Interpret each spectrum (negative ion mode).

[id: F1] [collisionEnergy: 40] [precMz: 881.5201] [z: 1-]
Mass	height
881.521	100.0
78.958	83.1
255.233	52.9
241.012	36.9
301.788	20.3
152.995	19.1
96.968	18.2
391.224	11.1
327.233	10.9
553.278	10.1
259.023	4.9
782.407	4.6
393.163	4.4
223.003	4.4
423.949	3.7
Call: [M-H]- of PI 16:0_22:6, C47H79O13P (rule-based lipid annotation). Chain lengths come from the fragments; sn-positions and double-bond positions are open. It comes off at 252 s.
Fragment ions: 152.995 = C3H6O5P-; 241.012 = C6H10O8P-; 255.233 = C16H31O2-; 327.233 = C22H31O2-; 393.163 = C24H26O3P-; 553.278 = C25H46O11P-; 881.521 = C47H78O13P- (precursor)

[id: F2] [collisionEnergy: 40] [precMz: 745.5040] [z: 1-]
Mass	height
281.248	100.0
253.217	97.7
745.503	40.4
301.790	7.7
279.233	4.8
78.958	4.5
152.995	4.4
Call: Head-group and chain ions give phosphatidylglycerol (or its isomer BMP): PG 16:1_18:1, C40H75O10P, [M-H]-. It comes off at 248 s.
Fragment ions: 78.958 = O3P-; 152.995 = C3H6O5P-; 253.217 = C16H29O2-; 279.233 = C18H31O2-; 281.248 = C18H33O2-; 745.503 = C40H74O10P- (precursor)

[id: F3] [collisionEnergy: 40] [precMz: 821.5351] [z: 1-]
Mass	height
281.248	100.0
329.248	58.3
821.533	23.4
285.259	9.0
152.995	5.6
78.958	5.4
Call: phosphatidylglycerol (or its isomer BMP); PG 18:1_22:5; C46H79O10P; [M-H]-. Double-bond positions are not determined. It comes off at 261 s.
Fragment ions: 78.958 = O3P-; 152.995 = C3H6O5P-; 281.248 = C18H33O2-; 285.259 = C21H33-; 329.248 = C22H33O2-; 821.533 = C46H78O10P- (precursor)

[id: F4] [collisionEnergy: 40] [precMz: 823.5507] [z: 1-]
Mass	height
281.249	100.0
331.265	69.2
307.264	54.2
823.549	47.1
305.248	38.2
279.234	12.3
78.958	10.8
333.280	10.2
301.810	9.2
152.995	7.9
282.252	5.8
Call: phosphatidylglycerol (or its isomer BMP); PG 40:5; C46H81O10P; [M-H]-. Sum composition; the individual chains are not resolved. It comes off at 270 s.
Fragment ions: 78.958 = O3P-; 152.995 = C3H6O5P-; 281.249 = C18H33O2-; 305.248 = C20H33O2-; 307.264 = C20H35O2-; 331.265 = C22H35O2-; 333.280 = C22H37O2-; 823.549 = C46H80O10P- (precursor)

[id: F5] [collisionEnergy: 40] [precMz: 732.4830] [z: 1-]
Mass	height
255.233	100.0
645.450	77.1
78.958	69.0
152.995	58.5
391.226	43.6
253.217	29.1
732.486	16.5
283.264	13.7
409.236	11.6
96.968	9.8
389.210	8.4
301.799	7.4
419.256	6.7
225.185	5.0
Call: Lipid: PS 16:0_16:1 (C38H72NO10P, [M-H]-). It comes off at 264 s.
Fragment ions: 152.995 = C3H6O5P-; 225.185 = C14H25O2-; 253.217 = C16H29O2-; 255.233 = C16H31O2-; 283.264 = C18H35O2-; 389.210 = C19H34O6P-; 391.226 = C19H36O6P-; 409.236 = C19H38O7P-; 419.256 = C21H40O6P-; 645.450 = C35H66O8P-; 732.486 = C38H71NO10P- (precursor)

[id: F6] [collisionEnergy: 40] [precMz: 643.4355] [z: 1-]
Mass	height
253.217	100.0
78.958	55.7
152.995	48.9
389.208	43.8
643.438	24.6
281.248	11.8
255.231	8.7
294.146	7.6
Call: Lipid: PA 16:1_16:1 (C35H65O8P, [M-H]-). It comes off at 255 s.
Fragment ions: 152.995 = C3H6O5P-; 253.217 = C16H29O2-; 281.248 = C18H33O2-; 389.208 = C19H34O6P-; 643.438 = C35H64O8P- (precursor)

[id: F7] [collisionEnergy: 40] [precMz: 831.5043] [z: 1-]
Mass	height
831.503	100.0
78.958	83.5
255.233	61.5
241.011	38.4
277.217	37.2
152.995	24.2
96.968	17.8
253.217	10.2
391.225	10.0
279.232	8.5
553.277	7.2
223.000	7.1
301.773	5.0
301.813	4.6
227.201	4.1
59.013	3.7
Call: Fragments are those of a phosphatidylinositol. Mass fits PI 16:0_18:3, C43H77O13P, as [M-H]-. It comes off at 250 s.
Fragment ions: 152.995 = C3H6O5P-; 223.000 = C6H8O7P-; 227.201 = C14H27O2-; 241.011 = C6H10O8P-; 253.217 = C16H29O2-; 255.233 = C16H31O2-; 277.217 = C18H29O2-; 279.232 = C18H31O2-; 391.225 = C19H36O6P-; 553.277 = C25H46O11P-; 831.503 = C43H76O13P- (precursor)

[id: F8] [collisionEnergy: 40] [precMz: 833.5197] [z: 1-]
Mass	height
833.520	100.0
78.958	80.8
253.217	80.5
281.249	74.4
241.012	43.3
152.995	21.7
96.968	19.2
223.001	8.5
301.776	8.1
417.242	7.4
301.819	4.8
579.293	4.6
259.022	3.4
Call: Head-group and chain ions give phosphatidylinositol: PI 16:1_18:1, C43H79O13P, [M-H]-. It comes off at 260 s.
Fragment ions: 152.995 = C3H6O5P-; 223.001 = C6H8O7P-; 241.012 = C6H10O8P-; 253.217 = C16H29O2-; 259.022 = C6H12O9P-; 281.249 = C18H33O2-; 417.242 = C28H33O3-; 579.293 = C27H48O11P-; 833.520 = C43H78O13P- (precursor)

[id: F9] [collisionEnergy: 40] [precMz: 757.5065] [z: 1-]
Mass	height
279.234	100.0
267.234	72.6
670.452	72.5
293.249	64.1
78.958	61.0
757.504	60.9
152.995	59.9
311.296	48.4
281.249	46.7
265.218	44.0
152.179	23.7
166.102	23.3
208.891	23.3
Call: Level 3: PG 17:2_18:1 | C41H75O10P | [M-H]-. It comes off at 246 s.
Fragment ions: 152.995 = C3H6O5P-; 279.234 = C18H31O2-; 281.249 = C18H33O2-; 293.249 = C19H33O2-; 757.504 = C41H74O10P- (precursor)

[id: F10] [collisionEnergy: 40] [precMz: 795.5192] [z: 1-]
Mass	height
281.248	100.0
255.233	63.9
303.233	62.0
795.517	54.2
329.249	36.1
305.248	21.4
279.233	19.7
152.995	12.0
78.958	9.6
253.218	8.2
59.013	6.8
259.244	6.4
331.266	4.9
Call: Level 3: PG 38:5 | C44H77O10P | [M-H]-. It comes off at 256 s.
Fragment ions: 59.013 = C2H3O2-; 78.958 = O3P-; 152.995 = C3H6O5P-; 253.218 = C16H29O2-; 255.233 = C16H31O2-; 259.244 = C19H31-; 279.233 = C18H31O2-; 281.248 = C18H33O2-; 303.233 = C20H31O2-; 305.248 = C20H33O2-; 329.249 = C22H33O2-; 795.517 = C44H76O10P- (precursor)

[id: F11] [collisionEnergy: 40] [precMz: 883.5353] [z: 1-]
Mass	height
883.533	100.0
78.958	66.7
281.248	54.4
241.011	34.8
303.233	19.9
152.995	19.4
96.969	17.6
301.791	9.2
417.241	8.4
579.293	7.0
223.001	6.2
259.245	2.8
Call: Lipid: PI 18:1_20:4 (C47H81O13P, [M-H]-). It comes off at 261 s.
Fragment ions: 96.969 = H2O4P-; 152.995 = C3H6O5P-; 223.001 = C6H8O7P-; 241.011 = C6H10O8P-; 281.248 = C18H33O2-; 303.233 = C20H31O2-; 417.241 = C21H38O6P-; 579.293 = C27H48O11P-; 883.533 = C47H80O13P- (precursor)

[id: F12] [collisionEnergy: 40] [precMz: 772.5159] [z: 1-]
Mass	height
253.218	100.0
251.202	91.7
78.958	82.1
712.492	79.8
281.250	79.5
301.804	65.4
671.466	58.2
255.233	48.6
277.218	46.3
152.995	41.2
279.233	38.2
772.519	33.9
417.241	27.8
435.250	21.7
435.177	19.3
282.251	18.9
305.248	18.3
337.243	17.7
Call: phosphatidylcholine; PC 16:1_16:2; C40H74NO8P; [M+HCOO]-. It comes off at 269 s.
Fragment ions: 78.958 = O3P-; 152.995 = C3H6O5P-; 251.202 = C16H27O2-; 253.218 = C16H29O2-; 255.233 = C16H31O2-; 277.218 = C18H29O2-; 279.233 = C18H31O2-; 305.248 = C20H33O2-; 417.241 = C21H38O6P-; 671.466 = C37H68O8P-; 712.492 = C39H71NO8P-; 772.519 = C41H75NO10P- (precursor)

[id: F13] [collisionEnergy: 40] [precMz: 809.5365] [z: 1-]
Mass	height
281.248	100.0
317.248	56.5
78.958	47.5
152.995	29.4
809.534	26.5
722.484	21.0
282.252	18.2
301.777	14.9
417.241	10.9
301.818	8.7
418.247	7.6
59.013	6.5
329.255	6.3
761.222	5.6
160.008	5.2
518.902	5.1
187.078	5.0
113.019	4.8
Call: Lipid: PG 18:1_21:4 (C45H79O10P, [M-H]-). It comes off at 269 s.
Fragment ions: 78.958 = O3P-; 281.248 = C18H33O2-; 317.248 = C21H33O2-; 417.241 = C21H38O6P-; 809.534 = C45H78O10P- (precursor)

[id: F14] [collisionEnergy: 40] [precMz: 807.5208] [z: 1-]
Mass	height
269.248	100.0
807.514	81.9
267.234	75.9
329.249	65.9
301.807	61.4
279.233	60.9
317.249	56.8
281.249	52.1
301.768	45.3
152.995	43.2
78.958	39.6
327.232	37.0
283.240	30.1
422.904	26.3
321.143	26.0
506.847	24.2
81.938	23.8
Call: [M-H]- of PG 39:6, C45H77O10P (rule-based lipid annotation). It comes off at 248 s.
Fragment ions: 152.995 = C3H6O5P-; 269.248 = C17H33O2-; 279.233 = C18H31O2-; 327.232 = C22H31O2-; 329.249 = C22H33O2-; 807.514 = C45H76O10P- (precursor)

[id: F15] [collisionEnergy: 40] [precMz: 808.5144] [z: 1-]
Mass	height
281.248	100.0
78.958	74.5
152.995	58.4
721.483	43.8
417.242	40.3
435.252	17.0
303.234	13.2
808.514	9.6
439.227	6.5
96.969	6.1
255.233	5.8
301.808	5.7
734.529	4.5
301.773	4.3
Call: Head-group and chain ions give phosphatidylserine: PS 18:1_20:4, C44H76NO10P, [M-H]-. It comes off at 265 s.
Fragment ions: 96.969 = H2O4P-; 152.995 = C3H6O5P-; 255.233 = C16H31O2-; 281.248 = C18H33O2-; 435.252 = C21H40O7P-; 439.227 = C30H31O3-; 808.514 = C44H75NO10P- (precursor)

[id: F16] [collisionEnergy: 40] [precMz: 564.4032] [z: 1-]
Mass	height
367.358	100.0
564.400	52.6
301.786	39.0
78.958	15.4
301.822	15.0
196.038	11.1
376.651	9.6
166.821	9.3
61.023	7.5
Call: Level 3: LPE 24:0 | C29H60NO7P | [M-H]-. It comes off at 263 s.
Fragment ions: 196.038 = C5H11NO5P-; 367.358 = C24H47O2-; 564.400 = C29H59NO7P- (precursor)

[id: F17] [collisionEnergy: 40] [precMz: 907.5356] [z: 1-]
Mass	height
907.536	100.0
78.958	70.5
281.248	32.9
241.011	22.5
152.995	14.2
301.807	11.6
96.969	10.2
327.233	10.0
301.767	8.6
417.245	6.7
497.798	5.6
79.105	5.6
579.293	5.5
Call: phosphatidylinositol; PI 18:1_22:6; C49H81O13P; [M-H]-. It comes off at 253 s.
Fragment ions: 96.969 = H2O4P-; 152.995 = C3H6O5P-; 241.011 = C6H10O8P-; 281.248 = C18H33O2-; 327.233 = C22H31O2-; 579.293 = C27H48O11P-; 907.536 = C49H80O13P- (precursor)

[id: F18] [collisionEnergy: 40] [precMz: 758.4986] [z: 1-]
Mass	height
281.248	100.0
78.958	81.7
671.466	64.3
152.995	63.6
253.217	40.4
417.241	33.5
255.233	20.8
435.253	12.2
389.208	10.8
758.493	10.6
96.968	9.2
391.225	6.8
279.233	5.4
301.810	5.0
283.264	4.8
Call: Lipid: PS 16:1_18:1 (C40H74NO10P, [M-H]-). It comes off at 267 s.
Fragment ions: 253.217 = C16H29O2-; 255.233 = C16H31O2-; 279.233 = C18H31O2-; 281.248 = C18H33O2-; 283.264 = C18H35O2-; 389.208 = C19H34O6P-; 391.225 = C19H36O6P-; 417.241 = C21H38O6P-; 435.253 = C24H38NO4P-•; 671.466 = C37H68O8P-; 758.493 = C40H73NO10P- (precursor)

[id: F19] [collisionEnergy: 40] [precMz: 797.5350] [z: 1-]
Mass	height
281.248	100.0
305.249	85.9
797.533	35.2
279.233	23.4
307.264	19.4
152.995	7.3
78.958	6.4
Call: Lipid: PG 18:1_20:3 (C44H79O10P, [M-H]-). It comes off at 265 s.
Fragment ions: 152.995 = C3H6O5P-; 279.233 = C18H31O2-; 281.248 = C18H33O2-; 305.249 = C20H33O2-; 307.264 = C20H35O2-; 797.533 = C44H78O10P- (precursor)

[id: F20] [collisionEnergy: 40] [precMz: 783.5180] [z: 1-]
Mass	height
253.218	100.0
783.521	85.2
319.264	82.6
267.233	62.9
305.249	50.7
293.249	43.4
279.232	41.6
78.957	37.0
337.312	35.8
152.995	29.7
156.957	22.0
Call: PG 37:4, C43H77O10P, [M-H]-; phosphatidylglycerol (or its isomer BMP) by its class-specific fragments. It comes off at 250 s.
Fragment ions: 152.995 = C3H6O5P-; 253.218 = C16H29O2-; 267.233 = C17H31O2-; 279.232 = C18H31O2-; 293.249 = C19H33O2-; 319.264 = C21H35O2-; 783.521 = C43H76O10P- (precursor)

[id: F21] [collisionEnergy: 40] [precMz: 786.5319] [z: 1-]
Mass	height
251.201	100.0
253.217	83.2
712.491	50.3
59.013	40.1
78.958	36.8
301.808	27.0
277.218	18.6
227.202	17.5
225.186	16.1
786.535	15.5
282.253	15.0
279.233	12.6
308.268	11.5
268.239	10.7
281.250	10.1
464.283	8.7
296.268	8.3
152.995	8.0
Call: Head-group and chain ions give phosphatidylcholine: PC 16:1_16:2, C40H74NO8P, [M+CH3COO]-. It comes off at 266 s.
Fragment ions: 225.186 = C14H25O2-; 227.202 = C14H27O2-; 251.201 = C16H27O2-; 253.217 = C16H29O2-; 279.233 = C18H31O2-; 712.491 = C39H71NO8P-; 786.535 = C42H77NO10P- (precursor)

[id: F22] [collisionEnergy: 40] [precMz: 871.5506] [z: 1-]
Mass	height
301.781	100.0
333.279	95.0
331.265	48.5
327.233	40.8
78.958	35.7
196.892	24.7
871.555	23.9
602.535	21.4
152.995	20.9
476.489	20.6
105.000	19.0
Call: [M-H]- of PG 22:3_22:6, C50H81O10P (rule-based lipid annotation). It comes off at 258 s.
Fragment ions: 327.233 = C22H31O2-; 333.279 = C22H37O2-; 871.555 = C50H80O10P- (precursor)

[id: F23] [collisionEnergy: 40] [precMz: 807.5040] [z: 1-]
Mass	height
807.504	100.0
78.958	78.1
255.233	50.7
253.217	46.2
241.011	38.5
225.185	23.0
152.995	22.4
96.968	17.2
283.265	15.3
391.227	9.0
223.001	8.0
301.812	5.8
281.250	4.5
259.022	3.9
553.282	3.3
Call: Fragments are those of a phosphatidylinositol. Mass fits PI 16:0_16:1, C41H77O13P, as [M-H]-. It comes off at 256 s.
Fragment ions: 152.995 = C3H6O5P-; 223.001 = C6H8O7P-; 225.185 = C14H25O2-; 241.011 = C6H10O8P-; 253.217 = C16H29O2-; 255.233 = C16H31O2-; 259.022 = C6H12O9P-; 391.227 = C26H31O3-; 807.504 = C41H76O13P- (precursor)

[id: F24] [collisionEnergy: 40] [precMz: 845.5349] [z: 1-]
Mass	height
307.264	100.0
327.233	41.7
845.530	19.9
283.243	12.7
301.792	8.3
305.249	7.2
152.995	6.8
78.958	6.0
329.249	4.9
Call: Level 3: PG 20:2_22:6 | C48H79O10P | [M-H]-. It comes off at 250 s.
Fragment ions: 78.958 = O3P-; 283.243 = C21H31-; 307.264 = C20H35O2-; 327.233 = C22H31O2-; 329.249 = C22H33O2-; 845.530 = C48H78O10P- (precursor)

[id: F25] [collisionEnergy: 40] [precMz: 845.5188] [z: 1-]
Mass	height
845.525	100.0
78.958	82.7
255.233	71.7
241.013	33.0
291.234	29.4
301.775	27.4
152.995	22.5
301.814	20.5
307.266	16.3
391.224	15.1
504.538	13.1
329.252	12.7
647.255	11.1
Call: PI 16:0_19:3, C44H79O13P, [M-H]-; phosphatidylinositol by its class-specific fragments. It comes off at 264 s.
Fragment ions: 152.995 = C3H6O5P-; 255.233 = C16H31O2-; 391.224 = C19H36O6P-; 845.525 = C44H78O13P- (precursor)

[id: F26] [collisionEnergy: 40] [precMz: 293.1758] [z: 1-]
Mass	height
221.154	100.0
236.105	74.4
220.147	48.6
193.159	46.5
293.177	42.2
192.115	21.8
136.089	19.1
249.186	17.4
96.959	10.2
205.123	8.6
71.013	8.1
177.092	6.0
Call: The ion is best explained as C17H25O4-. It comes off at 247 s.
Fragment ions: 136.089 = C9H12O-•; 177.092 = C11H13O2-; 192.115 = C12H16O2-•; 193.159 = C13H21O-; 205.123 = C13H17O2-; 220.147 = C14H20O2-•; 221.154 = C14H21O2-; 236.105 = C13H16O4-•; 249.186 = C16H25O2-; 293.177 = C17H25O4- (precursor)

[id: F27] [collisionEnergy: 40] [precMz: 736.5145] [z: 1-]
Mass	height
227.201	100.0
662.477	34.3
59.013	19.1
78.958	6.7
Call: phosphatidylcholine; PC 14:0_14:0; C36H72NO8P; [M+CH3COO]-. It comes off at 268 s.
Fragment ions: 227.201 = C14H27O2-; 662.477 = C35H69NO8P-

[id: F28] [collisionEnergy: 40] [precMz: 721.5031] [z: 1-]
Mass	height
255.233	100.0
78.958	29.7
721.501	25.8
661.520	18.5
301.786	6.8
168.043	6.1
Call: Lipid: PG 16:0_16:0 (C38H75O10P, [M-H]-). It comes off at 266 s.
Fragment ions: 255.233 = C16H31O2-; 721.501 = C38H74O10P- (precursor)

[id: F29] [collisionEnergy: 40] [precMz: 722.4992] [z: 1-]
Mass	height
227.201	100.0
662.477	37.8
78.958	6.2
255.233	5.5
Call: Head-group and chain ions give phosphatidylcholine: PC 14:0_14:0, C36H72NO8P, [M+HCOO]-. It comes off at 270 s.
Fragment ions: 227.201 = C14H27O2-; 255.233 = C16H31O2-; 662.477 = C35H69NO8P-

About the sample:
Species: Homo sapiens; Rickettsia parkeri
MS platform: Thermo Q Exactive HF hybrid Orbitrap
Time: 4 days
Strain: A549
Material: A549 cells
Treatment: Rickettsia parkeri infection
Project: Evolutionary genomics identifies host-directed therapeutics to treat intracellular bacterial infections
